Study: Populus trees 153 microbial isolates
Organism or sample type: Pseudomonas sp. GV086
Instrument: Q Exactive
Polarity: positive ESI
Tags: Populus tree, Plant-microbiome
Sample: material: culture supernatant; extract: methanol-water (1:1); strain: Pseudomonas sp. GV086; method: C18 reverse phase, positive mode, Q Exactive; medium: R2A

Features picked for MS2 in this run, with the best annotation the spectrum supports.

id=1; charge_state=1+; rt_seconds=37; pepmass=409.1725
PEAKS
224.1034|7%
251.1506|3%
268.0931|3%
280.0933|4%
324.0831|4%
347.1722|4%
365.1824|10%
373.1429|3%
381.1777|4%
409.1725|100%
The ion is C18H25N4O7+. Estimated probability 0.97.
Peak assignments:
m/z 224.1034 C10H14N3O3+
m/z 251.1506 C12H19N4O2+
m/z 268.0931 C11H14N3O5+
m/z 280.0933 C12H14N3O5+
m/z 324.0831 C13H14N3O7+ (loss of C5H11N)
m/z 347.1722 C17H23N4O4+ (loss of CH2O3)
m/z 365.1824 C17H25N4O5+ (loss of CO2)
m/z 381.1777 C17H25N4O6+ (loss of CO)
m/z 409.1725 precursor

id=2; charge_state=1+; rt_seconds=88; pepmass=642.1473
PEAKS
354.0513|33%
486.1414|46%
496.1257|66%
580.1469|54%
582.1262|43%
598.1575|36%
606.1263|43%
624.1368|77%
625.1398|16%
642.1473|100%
Level 4: C24H30F2NO17+.
Peak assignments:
m/z 354.0513 C7H16NO15+
m/z 580.1469 C23H28F2NO14+ (loss of CH2O3)
m/z 582.1262 C22H26F2NO15+ (loss of C2H4O2)
m/z 598.1575 C23H30F2NO15+ (loss of CO2)
m/z 606.1263 C24H26F2NO15+ (loss of 2 H2O)
m/z 624.1368 C24H28F2NO16+ (loss of H2O)
m/z 642.1473 precursor

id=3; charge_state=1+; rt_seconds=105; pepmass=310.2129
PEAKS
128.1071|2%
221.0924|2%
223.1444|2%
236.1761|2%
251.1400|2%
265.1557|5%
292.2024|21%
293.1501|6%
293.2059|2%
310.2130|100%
Tentative composition C16H28N3O3+. Possibly formed in the source. Estimated probability 0.50.
Peak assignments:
m/z 128.1071 C7H14NO+
m/z 223.1444 C12H19N2O2+ (loss of C4H9NO)
m/z 236.1761 C13H22N3O+ (loss of C3H6O2)
m/z 251.1400 C13H19N2O3+ (loss of C3H9N)
m/z 265.1557 C14H21N2O3+ (loss of C2H7N)
m/z 292.2024 C16H26N3O2+ (loss of H2O)
m/z 310.2130 precursor

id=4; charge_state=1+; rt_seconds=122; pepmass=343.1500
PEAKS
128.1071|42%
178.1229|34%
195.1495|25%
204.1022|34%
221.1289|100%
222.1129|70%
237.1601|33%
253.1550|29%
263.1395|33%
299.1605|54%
Tentative composition C15H23N2O7+. Estimated probability 0.51.
Peak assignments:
m/z 128.1071 C7H14NO+
m/z 178.1229 C11H16NO+
m/z 195.1495 C11H19N2O+
m/z 204.1022 C12H14NO2+
m/z 221.1289 C12H17N2O2+
m/z 222.1129 C12H16NO3+
m/z 237.1601 C13H21N2O2+
m/z 253.1550 C13H21N2O3+ (loss of C2H2O4)
m/z 263.1395 C14H19N2O3+ (loss of CH4O4)
m/z 299.1605 C14H23N2O5+ (loss of CO2)

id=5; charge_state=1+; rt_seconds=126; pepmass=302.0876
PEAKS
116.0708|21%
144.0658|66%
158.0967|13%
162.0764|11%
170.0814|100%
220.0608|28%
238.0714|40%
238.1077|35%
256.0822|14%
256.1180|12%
Tentative composition C12H16NO8+. Estimated probability 0.84.
Peak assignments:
m/z 116.0708 C5H10NO2+
m/z 144.0658 C6H10NO3+
m/z 162.0764 C6H12NO4+
m/z 170.0814 C8H12NO3+
m/z 220.0608 C11H10NO4+ (loss of CH6O4)
m/z 238.0714 C11H12NO5+ (loss of CH2O2 + H2O)
m/z 256.0822 C11H14NO6+ (loss of CH2O2)

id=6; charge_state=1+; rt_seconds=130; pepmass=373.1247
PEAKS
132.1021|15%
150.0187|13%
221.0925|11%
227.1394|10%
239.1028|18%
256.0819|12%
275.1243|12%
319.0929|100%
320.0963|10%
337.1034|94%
Likely formula C15H20N2O9 ([M+H]+, ion C15H21N2O9+). Estimated probability 0.95.
Peak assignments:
m/z 132.1021 C6H14NO2+
m/z 150.0187 C7H4NO3+
m/z 221.0925 C11H13N2O3+
m/z 227.1394 C11H19N2O3+
m/z 239.1028 C11H15N2O4+
m/z 256.0819 C11H14NO6+
m/z 275.1243 C11H19N2O6+ (loss of C4H2O3)
m/z 319.0929 C15H15N2O6+ (loss of 3 H2O)
m/z 337.1034 C15H17N2O7+ (loss of 2 H2O)

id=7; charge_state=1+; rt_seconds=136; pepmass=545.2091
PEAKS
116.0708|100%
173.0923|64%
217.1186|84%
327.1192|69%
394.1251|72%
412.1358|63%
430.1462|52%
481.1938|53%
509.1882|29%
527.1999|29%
Likely formula C22H32N4O12 ([M+H]+, ion C22H33N4O12+). Estimated probability 0.99.
Peak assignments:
m/z 116.0708 C5H10NO2+
m/z 173.0923 C7H13N2O3+
m/z 217.1186 C9H17N2O4+
m/z 327.1192 C14H19N2O7+
m/z 394.1251 C17H20N3O8+
m/z 412.1358 C17H22N3O9+
m/z 430.1462 C17H24N3O10+
m/z 481.1938 C21H29N4O9+ (loss of CH2O2 + H2O)
m/z 509.1882 C22H29N4O10+ (loss of 2 H2O)
m/z 527.1999 C22H31N4O11+ (loss of H2O)

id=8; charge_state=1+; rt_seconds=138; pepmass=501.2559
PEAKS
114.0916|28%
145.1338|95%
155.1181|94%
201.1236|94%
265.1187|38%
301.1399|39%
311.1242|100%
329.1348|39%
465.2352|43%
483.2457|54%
Likely formula C22H36N4O9 ([M+H]+, ion C22H37N4O9+). Class: Carboxylic acids and derivatives. Estimated probability 0.95.
Peak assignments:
m/z 114.0916 C6H12NO+
m/z 145.1338 C7H17N2O+
m/z 155.1181 C8H15N2O+
m/z 201.1236 C9H17N2O3+
m/z 265.1187 C13H17N2O4+
m/z 301.1399 C13H21N2O6+
m/z 311.1242 C14H19N2O6+
m/z 329.1348 C14H21N2O7+
m/z 465.2352 C22H33N4O7+ (loss of 2 H2O)
m/z 483.2457 C22H35N4O8+ (loss of H2O)

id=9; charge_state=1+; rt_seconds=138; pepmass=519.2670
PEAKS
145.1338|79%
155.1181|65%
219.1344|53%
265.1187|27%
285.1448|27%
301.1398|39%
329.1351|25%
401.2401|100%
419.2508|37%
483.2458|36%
Likely formula C22H38N4O10 ([M+H]+, ion C22H39N4O10+). Class: Fatty Acyls. Estimated probability 0.98.
Peak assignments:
m/z 145.1338 C7H17N2O+
m/z 155.1181 C8H15N2O+
m/z 219.1344 C9H19N2O4+
m/z 265.1187 C13H17N2O4+
m/z 285.1448 C13H21N2O5+
m/z 301.1398 C13H21N2O6+
m/z 329.1351 C14H21N2O7+
m/z 419.2508 C18H35N4O7+
m/z 483.2458 C22H35N4O8+ (loss of 2 H2O)

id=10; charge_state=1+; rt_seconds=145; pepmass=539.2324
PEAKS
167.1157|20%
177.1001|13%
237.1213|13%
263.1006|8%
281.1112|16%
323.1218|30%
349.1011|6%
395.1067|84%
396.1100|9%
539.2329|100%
Likely formula C22H36N4O10 ([M+Na]+, ion C22H36N4NaO10+). Estimated probability 0.95.
Peak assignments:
m/z 167.1157 C7H16N2NaO+
m/z 177.1001 C8H14N2NaO+
m/z 237.1213 C10H18N2NaO3+
m/z 263.1006 C11H16N2NaO4+
m/z 281.1112 C11H18N2NaO5+
m/z 323.1218 C13H20N2NaO6+
m/z 349.1011 C14H18N2NaO7+
m/z 395.1067 C15H20N2NaO9+
m/z 539.2329 precursor
Possible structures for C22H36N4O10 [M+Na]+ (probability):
0.12 CC(=O)NCCCCCNC(=O)C(O)(CC(=O)O)CC(=O)NCCCCCN(O)C(=O)C=CC(=O)O (in silico)
0.88 none of these

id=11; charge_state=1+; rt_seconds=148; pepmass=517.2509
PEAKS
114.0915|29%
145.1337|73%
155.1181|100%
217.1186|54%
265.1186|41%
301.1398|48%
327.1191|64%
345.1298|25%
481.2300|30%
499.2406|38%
Likely formula C22H36N4O10 ([M+H]+, ion C22H37N4O10+). Estimated probability 0.90.
Peak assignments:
m/z 114.0915 C6H12NO+
m/z 145.1337 C7H17N2O+
m/z 155.1181 C8H15N2O+
m/z 217.1186 C9H17N2O4+
m/z 265.1186 C13H17N2O4+
m/z 301.1398 C13H21N2O6+
m/z 327.1191 C14H19N2O7+
m/z 345.1298 C14H21N2O8+
m/z 481.2300 C22H33N4O8+ (loss of 2 H2O)
m/z 499.2406 C22H35N4O9+ (loss of H2O)
Possible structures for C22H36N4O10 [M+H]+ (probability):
0.14 CC(=O)NCCCCCNC(=O)C(O)(CC(=O)O)CC(=O)NCCCCCN(O)C(=O)C=CC(=O)O (in silico)
0.86 none of these

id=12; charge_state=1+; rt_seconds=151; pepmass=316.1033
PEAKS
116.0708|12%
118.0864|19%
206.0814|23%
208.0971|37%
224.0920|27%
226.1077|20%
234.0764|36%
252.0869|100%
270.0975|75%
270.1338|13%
Likely formula C13H17NO8 ([M+H]+, ion C13H18NO8+). Class: Carboxylic acids and derivatives. Estimated probability 0.99.
Peak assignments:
m/z 116.0708 C5H10NO2+
m/z 118.0864 C5H12NO2+
m/z 206.0814 C11H12NO3+
m/z 208.0971 C11H14NO3+
m/z 224.0920 C11H14NO4+ (loss of C2H4O4)
m/z 226.1077 C11H16NO4+ (loss of C2H2O4)
m/z 234.0764 C12H12NO4+ (loss of CH6O4)
m/z 252.0869 C12H14NO5+ (loss of CH2O2 + H2O)
m/z 270.0975 C12H16NO6+ (loss of CH2O2)

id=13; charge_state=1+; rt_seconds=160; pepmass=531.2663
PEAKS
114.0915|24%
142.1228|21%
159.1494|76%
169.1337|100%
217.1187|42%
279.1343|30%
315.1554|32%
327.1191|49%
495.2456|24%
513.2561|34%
Likely formula C23H38N4O10 ([M+H]+, ion C23H39N4O10+). Estimated probability 0.96.
Peak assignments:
m/z 114.0915 C6H12NO+
m/z 142.1228 C8H16NO+
m/z 159.1494 C8H19N2O+
m/z 169.1337 C9H17N2O+
m/z 217.1187 C9H17N2O4+
m/z 279.1343 C14H19N2O4+
m/z 315.1554 C14H23N2O6+
m/z 327.1191 C14H19N2O7+
m/z 495.2456 C23H35N4O8+ (loss of 2 H2O)
m/z 513.2561 C23H37N4O9+ (loss of H2O)

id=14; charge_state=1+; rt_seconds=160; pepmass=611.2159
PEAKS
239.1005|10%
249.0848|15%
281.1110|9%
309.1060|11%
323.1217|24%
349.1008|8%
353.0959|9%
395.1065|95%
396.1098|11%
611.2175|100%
Likely formula C24H36N4O13 ([M+Na]+, ion C24H36N4NaO13+). Estimated probability 0.95.
Peak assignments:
m/z 239.1005 C9H16N2NaO4+
m/z 249.0848 C10H14N2NaO4+
m/z 281.1110 C11H18N2NaO5+
m/z 309.1060 C12H18N2NaO6+
m/z 323.1217 C13H20N2NaO6+
m/z 349.1008 C14H18N2NaO7+
m/z 353.0959 C13H18N2NaO8+
m/z 395.1065 C15H20N2NaO9+
m/z 611.2175 precursor

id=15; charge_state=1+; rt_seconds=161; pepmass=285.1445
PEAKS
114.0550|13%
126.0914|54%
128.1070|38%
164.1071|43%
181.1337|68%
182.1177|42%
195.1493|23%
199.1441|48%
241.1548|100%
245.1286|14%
The ion is C13H21N2O5+. Estimated probability 0.93.
Peak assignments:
m/z 114.0550 C5H8NO2+
m/z 126.0914 C7H12NO+
m/z 128.1070 C7H14NO+
m/z 164.1071 C10H14NO+
m/z 181.1337 C10H17N2O+
m/z 182.1177 C10H16NO2+
m/z 195.1493 C11H19N2O+ (loss of C2H2O4)
m/z 199.1441 C10H19N2O2+ (loss of C3H2O3)
m/z 241.1548 C12H21N2O3+ (loss of CO2)

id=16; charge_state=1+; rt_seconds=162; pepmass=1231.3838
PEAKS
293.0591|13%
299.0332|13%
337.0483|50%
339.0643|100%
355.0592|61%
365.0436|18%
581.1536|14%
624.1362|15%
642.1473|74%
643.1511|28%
Not annotated.

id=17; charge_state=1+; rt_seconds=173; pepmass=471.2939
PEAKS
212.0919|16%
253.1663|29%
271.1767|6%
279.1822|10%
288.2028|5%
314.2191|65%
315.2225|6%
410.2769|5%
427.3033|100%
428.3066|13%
Unknown.

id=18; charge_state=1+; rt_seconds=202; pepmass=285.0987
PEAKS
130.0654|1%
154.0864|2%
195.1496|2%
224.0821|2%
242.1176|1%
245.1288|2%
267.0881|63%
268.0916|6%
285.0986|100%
Likely formula C14H12N4O3 ([M+H]+, ion C14H13N4O3+). Estimated probability 0.86.
Peak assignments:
m/z 267.0881 C14H11N4O2+ (loss of H2O)
m/z 285.0986 precursor

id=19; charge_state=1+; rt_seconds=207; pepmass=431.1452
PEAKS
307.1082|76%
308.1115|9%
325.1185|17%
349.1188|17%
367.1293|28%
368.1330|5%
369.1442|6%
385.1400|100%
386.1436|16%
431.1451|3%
Likely formula C21H22N2O8 ([M+H]+, ion C21H23N2O8+). Estimated probability 0.92.
Peak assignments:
m/z 307.1082 C18H15N2O3+
m/z 325.1185 C18H17N2O4+
m/z 349.1188 C20H17N2O4+ (loss of CH6O4)
m/z 367.1293 C20H19N2O5+ (loss of CH2O2 + H2O)
m/z 369.1442 C20H21N2O5+ (loss of CH2O3)
m/z 385.1400 C20H21N2O6+ (loss of CH2O2)
m/z 431.1451 precursor

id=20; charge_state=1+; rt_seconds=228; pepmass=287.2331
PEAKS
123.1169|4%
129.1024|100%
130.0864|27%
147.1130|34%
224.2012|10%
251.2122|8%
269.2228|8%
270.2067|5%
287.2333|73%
Likely formula C15H30N2O3 ([M+H]+, ion C15H31N2O3+). Class: Carboxylic acids and derivatives. Estimated probability 0.99.
Peak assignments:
m/z 123.1169 C9H15+
m/z 129.1024 C6H13N2O+
m/z 130.0864 C6H12NO2+
m/z 147.1130 C6H15N2O2+
m/z 224.2012 C14H26NO+ (loss of CH5NO2)
m/z 251.2122 C15H27N2O+ (loss of 2 H2O)
m/z 269.2228 C15H29N2O2+ (loss of H2O)
m/z 270.2067 C15H28NO3+ (loss of NH3)
m/z 287.2333 precursor
Possible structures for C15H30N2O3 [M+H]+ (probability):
0.12 CC(C)CCCCCC(=O)NC(CCCCN)C(=O)O (in silico)
0.03 Lys-C9:0, CCCCCCCCC(=O)NC(CCCCN)C(=O)O (in silico)
0.85 none of these

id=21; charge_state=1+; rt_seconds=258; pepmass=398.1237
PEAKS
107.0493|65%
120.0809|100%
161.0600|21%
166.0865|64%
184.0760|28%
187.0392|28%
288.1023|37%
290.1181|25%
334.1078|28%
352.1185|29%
The ion is C21H20NO7+. Class: Carboxylic acids and derivatives. Estimated probability 1.00.
Peak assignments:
m/z 107.0493 C7H7O+
m/z 120.0809 C8H10N+
m/z 161.0600 C10H9O2+
m/z 166.0865 C9H12NO2+
m/z 184.0760 C12H10NO+
m/z 187.0392 C11H7O3+
m/z 288.1023 C19H14NO2+
m/z 290.1181 C19H16NO2+
m/z 334.1078 C20H16NO4+ (loss of CH2O2 + H2O)
m/z 352.1185 C20H18NO5+ (loss of CH2O2)
